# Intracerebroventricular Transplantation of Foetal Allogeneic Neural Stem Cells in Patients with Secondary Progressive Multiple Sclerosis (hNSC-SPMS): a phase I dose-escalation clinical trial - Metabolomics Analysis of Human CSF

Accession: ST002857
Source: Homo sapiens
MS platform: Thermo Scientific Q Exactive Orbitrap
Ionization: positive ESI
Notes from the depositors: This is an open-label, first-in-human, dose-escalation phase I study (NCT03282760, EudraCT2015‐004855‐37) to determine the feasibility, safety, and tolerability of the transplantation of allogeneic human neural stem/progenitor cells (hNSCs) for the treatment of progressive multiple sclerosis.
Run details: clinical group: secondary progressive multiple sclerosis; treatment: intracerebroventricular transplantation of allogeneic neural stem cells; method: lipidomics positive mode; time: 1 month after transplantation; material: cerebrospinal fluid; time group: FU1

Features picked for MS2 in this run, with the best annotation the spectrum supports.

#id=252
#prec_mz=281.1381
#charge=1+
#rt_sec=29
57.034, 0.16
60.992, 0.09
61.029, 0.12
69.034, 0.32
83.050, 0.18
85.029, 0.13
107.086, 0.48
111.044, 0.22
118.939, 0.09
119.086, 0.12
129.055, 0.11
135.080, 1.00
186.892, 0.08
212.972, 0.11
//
Main product ions: 135.080 C9H11O+, 111.044 C6H7O2+, 107.086 C8H11+, 69.034 C4H5O+. Ion formula C15H21O5+; adduct and structure open.
Ranked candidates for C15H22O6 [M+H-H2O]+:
Cc1ccc(C2OC(CO)C(O)C(C(O)CO)O2)cc1C (27%)
Cc1ccc(C2OCC(O)C(C(O)C(O)CO)O2)cc1C (9%)
Cc1ccc(C2OCC(O)C(C(O)C(O)CO)O2)c(C)c1 (7%)
other (57%)

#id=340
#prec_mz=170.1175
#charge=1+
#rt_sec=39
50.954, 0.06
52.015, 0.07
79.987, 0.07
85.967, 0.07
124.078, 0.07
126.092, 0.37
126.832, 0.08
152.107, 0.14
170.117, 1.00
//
Main product ions: 152.107 C9H14NO+, 126.092 C7H12NO+. Ion formula C9H16NO2+; adduct and structure open.
Ranked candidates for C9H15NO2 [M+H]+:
CCc1nc(CC(C)O)oc1C (in silico) (10%)
other (90%)

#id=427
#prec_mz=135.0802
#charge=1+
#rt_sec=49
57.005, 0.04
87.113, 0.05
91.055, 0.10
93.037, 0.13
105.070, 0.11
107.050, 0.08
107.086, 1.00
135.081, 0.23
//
Fragments: 107.086 C8H11+, 105.070 C8H9+. Ion formula C9H11O+; adduct and structure open. May be an in-source fragment.

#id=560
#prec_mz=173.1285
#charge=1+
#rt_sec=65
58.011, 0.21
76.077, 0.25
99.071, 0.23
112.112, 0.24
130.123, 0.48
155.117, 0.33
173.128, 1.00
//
Peaks explained: 155.117 C8H15N2O+, 130.123 C7H16NO+, 76.077 C3H10NO+. Ion formula C8H17N2O2+; adduct and structure open.

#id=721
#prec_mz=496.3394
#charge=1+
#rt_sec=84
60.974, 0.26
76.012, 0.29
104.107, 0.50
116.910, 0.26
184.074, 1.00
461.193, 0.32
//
Fragments are those of a lysophosphatidylcholine. Mass fits LPC 16:0, C24H50NO7P, as [M+H]+.

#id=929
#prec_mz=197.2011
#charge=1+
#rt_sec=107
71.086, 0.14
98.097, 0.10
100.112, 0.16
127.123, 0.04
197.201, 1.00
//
Fragments: 127.123 C7H15N2+, 100.112 C6H14N+, 98.097 C6H12N+, 71.086 C5H11+. Ion formula C12H25N2+; adduct and structure open.

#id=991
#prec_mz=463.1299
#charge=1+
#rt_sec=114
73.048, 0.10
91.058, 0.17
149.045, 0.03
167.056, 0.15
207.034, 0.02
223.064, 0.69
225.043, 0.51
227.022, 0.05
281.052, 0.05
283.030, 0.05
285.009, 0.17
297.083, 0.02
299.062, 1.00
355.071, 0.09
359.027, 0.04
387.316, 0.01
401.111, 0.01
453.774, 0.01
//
Best ion formula, uncertain: C23H22F3N2O3S+. Class: Organooxygen compounds.

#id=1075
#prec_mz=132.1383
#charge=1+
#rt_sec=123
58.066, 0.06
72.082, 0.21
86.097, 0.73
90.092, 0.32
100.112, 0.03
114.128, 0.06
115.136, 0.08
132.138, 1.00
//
Ion formula C7H18NO+; adduct and structure open.

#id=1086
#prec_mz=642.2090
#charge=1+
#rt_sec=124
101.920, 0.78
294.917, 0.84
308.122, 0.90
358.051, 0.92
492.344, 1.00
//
Unknown.

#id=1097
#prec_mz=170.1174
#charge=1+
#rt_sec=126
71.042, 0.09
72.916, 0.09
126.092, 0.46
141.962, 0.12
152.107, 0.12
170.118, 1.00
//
Assigned ions: 152.107 C9H14NO+, 126.092 C7H12NO+. Ion formula C9H16NO2+; adduct and structure open.

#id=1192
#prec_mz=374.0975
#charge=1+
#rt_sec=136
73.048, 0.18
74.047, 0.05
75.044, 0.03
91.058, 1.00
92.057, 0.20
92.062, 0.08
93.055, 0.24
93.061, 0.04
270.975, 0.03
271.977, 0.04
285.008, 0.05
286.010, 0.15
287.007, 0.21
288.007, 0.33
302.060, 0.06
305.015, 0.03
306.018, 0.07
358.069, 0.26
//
Unknown.

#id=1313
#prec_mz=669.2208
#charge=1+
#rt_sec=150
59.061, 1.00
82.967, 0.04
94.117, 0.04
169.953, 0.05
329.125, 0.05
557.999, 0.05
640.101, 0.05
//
No annotation.

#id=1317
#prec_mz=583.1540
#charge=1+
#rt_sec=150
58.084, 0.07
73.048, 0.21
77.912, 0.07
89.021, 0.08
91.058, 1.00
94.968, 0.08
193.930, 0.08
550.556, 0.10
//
Unknown.

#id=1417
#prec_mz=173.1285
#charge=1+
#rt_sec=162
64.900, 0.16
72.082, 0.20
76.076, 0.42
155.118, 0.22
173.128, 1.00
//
Ion formula C8H17N2O2+; adduct and structure open.

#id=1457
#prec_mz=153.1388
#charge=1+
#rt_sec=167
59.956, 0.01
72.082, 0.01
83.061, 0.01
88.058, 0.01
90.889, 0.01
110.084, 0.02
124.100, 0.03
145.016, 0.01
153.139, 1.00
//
Ion formula C9H17N2+; adduct and structure open.

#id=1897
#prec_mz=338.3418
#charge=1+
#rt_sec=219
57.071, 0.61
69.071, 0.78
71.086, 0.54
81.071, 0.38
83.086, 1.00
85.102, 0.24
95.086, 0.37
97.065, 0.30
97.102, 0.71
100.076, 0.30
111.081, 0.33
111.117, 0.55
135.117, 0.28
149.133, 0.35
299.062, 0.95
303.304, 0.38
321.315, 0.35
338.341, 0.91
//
Fragment formulas: 83.086 C6H11+, 69.071 C5H9+. Lipid FA 22:1 amide (C22H43NO, [M+H]+); chains and positions are not fixed.

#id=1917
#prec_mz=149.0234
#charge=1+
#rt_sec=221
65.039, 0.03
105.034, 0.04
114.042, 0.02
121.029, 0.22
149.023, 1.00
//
Assigned ions: 121.029 C7H5O2+, 105.034 C7H5O+. Ion formula C8H5O3+; adduct and structure open.

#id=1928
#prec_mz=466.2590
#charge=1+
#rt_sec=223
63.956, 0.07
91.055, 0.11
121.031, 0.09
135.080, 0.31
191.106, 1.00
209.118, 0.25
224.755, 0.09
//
Likely formula C28H32O5 ([M+NH4]+, ion C28H36NO5+).
Ranked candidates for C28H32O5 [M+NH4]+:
CC(C)(c1ccc(OCC(O)COCc2ccccc2)cc1)c1ccc(OCC2CO2)cc1 (in silico) (19%)
other (81%)

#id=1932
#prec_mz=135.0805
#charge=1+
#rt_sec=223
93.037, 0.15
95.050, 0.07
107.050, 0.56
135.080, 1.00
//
Ion formula C9H11O+; adduct and structure open. May be an in-source fragment.

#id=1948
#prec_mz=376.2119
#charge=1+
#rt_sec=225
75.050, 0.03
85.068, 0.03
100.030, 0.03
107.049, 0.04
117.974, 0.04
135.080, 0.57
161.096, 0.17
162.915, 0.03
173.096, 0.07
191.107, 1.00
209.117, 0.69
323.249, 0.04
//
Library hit: Bisphenol A (2,3-dihydroxypropyl) glycidyl ether; C21H26O5; [M+NH4]+; CC(C)(c1ccc(OCC(O)CO)cc1)c1ccc(OCC2CO2)cc1.

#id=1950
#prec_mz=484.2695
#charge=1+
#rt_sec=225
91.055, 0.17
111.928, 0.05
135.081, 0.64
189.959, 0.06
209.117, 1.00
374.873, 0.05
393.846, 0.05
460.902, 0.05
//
Likely formula C28H34O6 ([M+NH4]+, ion C28H38NO6+). Class: Benzene and substituted derivatives.
Ranked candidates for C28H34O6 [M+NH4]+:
CC(C)(c1ccc(OCC(O)CO)cc1)c1ccc(OCC(O)COCc2ccccc2)cc1 (in silico) (22%)
other (78%)

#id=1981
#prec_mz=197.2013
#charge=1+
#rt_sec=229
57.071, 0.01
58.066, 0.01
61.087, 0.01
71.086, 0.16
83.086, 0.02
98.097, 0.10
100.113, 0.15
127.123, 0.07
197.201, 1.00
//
Ion formula C12H25N2+; adduct and structure open.

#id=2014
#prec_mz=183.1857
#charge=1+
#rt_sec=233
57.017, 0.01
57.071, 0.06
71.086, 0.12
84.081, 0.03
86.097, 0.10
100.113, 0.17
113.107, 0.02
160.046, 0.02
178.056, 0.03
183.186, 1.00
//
Ion formula C11H23N2+; adduct and structure open.

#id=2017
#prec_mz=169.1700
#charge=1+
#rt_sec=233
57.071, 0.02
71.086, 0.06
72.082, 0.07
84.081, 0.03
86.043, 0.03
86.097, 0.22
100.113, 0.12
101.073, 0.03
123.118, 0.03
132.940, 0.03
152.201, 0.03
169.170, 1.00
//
Ion formula C10H21N2+; adduct and structure open.

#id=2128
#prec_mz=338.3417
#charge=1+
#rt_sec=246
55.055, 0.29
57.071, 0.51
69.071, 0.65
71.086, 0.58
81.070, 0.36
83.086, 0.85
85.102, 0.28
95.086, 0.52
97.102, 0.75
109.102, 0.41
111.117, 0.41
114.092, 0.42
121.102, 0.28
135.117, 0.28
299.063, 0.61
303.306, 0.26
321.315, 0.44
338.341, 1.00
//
Lipid FA 22:1 amide (C22H43NO, [M+H]+); chains and positions are not fixed.

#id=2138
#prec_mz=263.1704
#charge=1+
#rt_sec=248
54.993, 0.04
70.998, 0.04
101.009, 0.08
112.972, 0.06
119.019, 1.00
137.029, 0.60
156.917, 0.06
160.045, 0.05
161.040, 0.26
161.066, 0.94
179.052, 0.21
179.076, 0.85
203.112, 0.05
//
No confident match or formula.

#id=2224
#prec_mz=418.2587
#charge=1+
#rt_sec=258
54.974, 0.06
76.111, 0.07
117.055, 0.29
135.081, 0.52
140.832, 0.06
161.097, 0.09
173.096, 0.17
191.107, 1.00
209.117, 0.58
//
Assigned ions: 209.117 C12H17O3+, 191.107 C12H15O2+, 135.081 C9H11O+, 117.055 C5H9O3+. Ion formula C24H36NO5+; adduct and structure open.

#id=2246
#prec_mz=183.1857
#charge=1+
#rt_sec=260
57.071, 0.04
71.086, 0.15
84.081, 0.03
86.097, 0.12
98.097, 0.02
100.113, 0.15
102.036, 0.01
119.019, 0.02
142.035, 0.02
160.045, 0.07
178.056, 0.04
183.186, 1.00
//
Peaks explained: 100.113 C6H14N+, 86.097 C5H12N+, 71.086 C5H11+, 57.071 C4H9+. Ion formula C11H23N2+; adduct and structure open.

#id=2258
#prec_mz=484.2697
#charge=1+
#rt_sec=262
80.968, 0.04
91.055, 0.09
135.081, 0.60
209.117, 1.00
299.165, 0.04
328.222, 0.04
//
Main product ions: 209.117 C12H17O3+, 135.081 C9H11O+, 91.055 C7H7+. Likely formula C28H34O6 ([M+NH4]+, ion C28H38NO6+).
Ranked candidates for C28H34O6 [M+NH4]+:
CC(C)(c1ccc(OCC(O)CO)cc1)c1ccc(OCC(O)COCc2ccccc2)cc1 (in silico) (22%)
other (78%)
